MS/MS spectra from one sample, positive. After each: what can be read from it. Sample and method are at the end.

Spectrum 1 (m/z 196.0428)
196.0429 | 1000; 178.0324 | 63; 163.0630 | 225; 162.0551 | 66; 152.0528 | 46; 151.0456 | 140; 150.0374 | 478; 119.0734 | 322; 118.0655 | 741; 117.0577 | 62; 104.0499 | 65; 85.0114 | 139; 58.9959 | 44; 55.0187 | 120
Composition C9H10NO2S+; not identified further. Energy setting: 27.5.
Annotated peaks: 196.0429: precursor; 178.0324: C9H8NOS+ (H2O lost); 163.0630: C9H9NO2+•; 162.0551: C9H8NO2+ (H2S lost); 152.0528: C8H10NS+ (CO2 lost); 151.0456: C8H9NS+•; 150.0374: C8H8NS+ (CH2O2 lost); 119.0734: C8H9N+•; 118.0655: C8H8N+ (CH2O2S lost); 104.0499: C7H6N+ (C2H4O2S lost); 85.0114: C4H5S+ (C5H5NO2 lost); 58.9959: C2H3S+ (C7H7NO2 lost); 55.0187: C3H3O+ (C6H7NOS lost)

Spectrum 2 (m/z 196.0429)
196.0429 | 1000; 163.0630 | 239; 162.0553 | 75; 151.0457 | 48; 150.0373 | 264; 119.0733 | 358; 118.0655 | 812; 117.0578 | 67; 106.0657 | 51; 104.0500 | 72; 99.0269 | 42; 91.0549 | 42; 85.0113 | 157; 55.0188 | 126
Composition C9H10NO2S+; not identified further. Energy setting: 27.5.
Annotated peaks: 196.0429: precursor; 163.0630: C9H9NO2+•; 162.0553: C9H8NO2+ (H2S lost); 150.0373: C8H8NS+ (CH2O2 lost); 119.0733: C8H9N+•; 118.0655: C8H8N+ (CH2O2S lost); 106.0657: C7H8N+ (C2H2O2S lost); 104.0500: C7H6N+ (C2H4O2S lost); 99.0269: C5H7S+ (C4H3NO2 lost); 91.0549: C7H7+ (C2H3NO2S lost); 85.0113: C4H5S+ (C5H5NO2 lost); 55.0188: C3H3O+ (C6H7NOS lost)

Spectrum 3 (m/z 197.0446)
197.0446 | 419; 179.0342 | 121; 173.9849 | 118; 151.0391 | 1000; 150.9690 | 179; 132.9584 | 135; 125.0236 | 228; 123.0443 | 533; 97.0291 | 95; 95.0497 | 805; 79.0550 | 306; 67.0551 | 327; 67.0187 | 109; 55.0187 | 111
Composition C9H9O5+; not identified further. Energy setting: 27.5.
Annotated peaks: 197.0446: precursor; 179.0342: C9H7O4+ (H2O lost); 151.0391: C8H7O3+ (CH2O2 lost); 125.0236: C6H5O3+ (C3H4O2 lost); 123.0443: C7H7O2+ (C2H2O3 lost); 97.0291: C5H5O2+ (C4H4O3 lost); 95.0497: C6H7O+ (C3H2O4 lost); 79.0550: C6H7+ (C3H2O5 lost); 67.0551: C5H7+ (C4H2O5 lost); 67.0187: C4H3O+ (C5H6O4 lost); 55.0187: C3H3O+ (C6H6O4 lost)

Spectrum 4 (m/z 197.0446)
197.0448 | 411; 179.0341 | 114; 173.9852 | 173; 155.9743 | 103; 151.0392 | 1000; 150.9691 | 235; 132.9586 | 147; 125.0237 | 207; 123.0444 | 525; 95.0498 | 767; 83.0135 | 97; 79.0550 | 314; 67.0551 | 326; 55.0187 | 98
Composition C9H9O5+; not identified further. Energy setting: 27.5.
Annotated peaks: 197.0448: precursor; 179.0341: C9H7O4+ (H2O lost); 151.0392: C8H7O3+ (CH2O2 lost); 125.0237: C6H5O3+ (C3H4O2 lost); 123.0444: C7H7O2+ (C2H2O3 lost); 95.0498: C6H7O+ (C3H2O4 lost); 83.0135: C4H3O2+ (C5H6O3 lost); 79.0550: C6H7+ (C3H2O5 lost); 67.0551: C5H7+ (C4H2O5 lost); 55.0187: C3H3O+ (C6H6O4 lost)

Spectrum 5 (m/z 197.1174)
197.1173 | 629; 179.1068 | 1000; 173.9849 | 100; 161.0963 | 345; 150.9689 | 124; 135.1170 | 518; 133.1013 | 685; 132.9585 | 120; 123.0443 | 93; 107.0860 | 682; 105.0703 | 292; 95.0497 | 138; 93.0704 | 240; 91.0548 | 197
Neutral formula C11H16O3 ([M+H]+); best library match Loliolide, SMILES CC1(C)CC(O)CC2(C)OC(=O)C=C12. Class: Organoheterocyclic compounds / Benzofurans. Energy setting: 27.5.
Annotated peaks: 197.1173: precursor; 179.1068: C11H15O2+ (H2O lost); 161.0963: C11H13O+ (2 H2O lost); 135.1170: C10H15+ (CH2O3 lost); 133.1013: C10H13+ (CH2O2 + H2O lost); 123.0443: C7H7O2+ (C4H10O lost); 107.0860: C8H11+ (C3H6O3 lost); 105.0703: C8H9+ (C3H8O3 lost); 95.0497: C6H7O+ (C5H10O2 lost); 93.0704: C7H9+ (C4H8O3 lost); 91.0548: C7H7+ (C4H10O3 lost)

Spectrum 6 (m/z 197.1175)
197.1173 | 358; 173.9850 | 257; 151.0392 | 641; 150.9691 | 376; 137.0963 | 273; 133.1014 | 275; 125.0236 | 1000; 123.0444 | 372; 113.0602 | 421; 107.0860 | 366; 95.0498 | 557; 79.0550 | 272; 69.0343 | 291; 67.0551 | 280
Composition C11H17O3+; not identified further. Energy setting: 27.5.
Annotated peaks: 197.1173: precursor; 137.0963: C9H13O+ (C2H4O2 lost); 133.1014: C10H13+ (CH2O2 + H2O lost); 125.0236: C6H5O3+ (C5H12 lost); 123.0444: C7H7O2+ (C4H10O lost); 113.0602: C6H9O2+ (C5H8O lost); 107.0860: C8H11+ (C3H6O3 lost); 95.0498: C6H7O+ (C5H10O2 lost); 79.0550: C6H7+ (C5H10O3 lost); 69.0343: C4H5O+ (C7H12O2 lost); 67.0551: C5H7+ (C6H10O3 lost)

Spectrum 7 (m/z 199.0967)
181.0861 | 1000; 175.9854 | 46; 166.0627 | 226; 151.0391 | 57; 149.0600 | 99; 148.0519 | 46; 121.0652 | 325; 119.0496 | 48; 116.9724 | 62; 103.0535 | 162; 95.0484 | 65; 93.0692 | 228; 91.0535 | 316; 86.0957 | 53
C10H15O4+; most likely C10H14O4 as [M+H]+. No structure assigned. Likely class: Phenols. Energy setting: 27.5.
Annotated peaks: 181.0861: C10H13O3+ (H2O lost); 166.0627: C9H10O3+•; 151.0391: C8H7O3+ (C2H8O lost); 149.0600: C9H9O2+ (CH6O2 lost); 121.0652: C8H9O+ (C2H6O3 lost); 119.0496: C8H7O+ (C2H8O3 lost); 103.0535: C8H7+ (C2H8O4 lost); 95.0484: C6H7O+ (C4H8O3 lost); 93.0692: C7H9+ (C3H6O4 lost); 91.0535: C7H7+ (C3H8O4 lost)

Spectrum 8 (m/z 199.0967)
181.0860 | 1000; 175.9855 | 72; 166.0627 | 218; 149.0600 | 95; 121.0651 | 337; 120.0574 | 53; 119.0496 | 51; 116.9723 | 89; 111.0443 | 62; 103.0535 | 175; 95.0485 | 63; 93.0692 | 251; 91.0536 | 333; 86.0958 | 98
C10H15O4+; most likely C10H14O4 as [M+H]+. No structure assigned. Likely class: Phenols. Energy setting: 27.5.
Annotated peaks: 181.0860: C10H13O3+ (H2O lost); 166.0627: C9H10O3+•; 149.0600: C9H9O2+ (CH6O2 lost); 121.0651: C8H9O+ (C2H6O3 lost); 119.0496: C8H7O+ (C2H8O3 lost); 111.0443: C6H7O2+ (C4H8O2 lost); 103.0535: C8H7+ (C2H8O4 lost); 95.0485: C6H7O+ (C4H8O3 lost); 93.0692: C7H9+ (C3H6O4 lost); 91.0536: C7H7+ (C3H8O4 lost)

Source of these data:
Organism listed for the study: Allium macrostemon
Instrument: Q Exactive
Project: Reference metabolome of Allium macrostemon, several tissues, redundant spectra removed
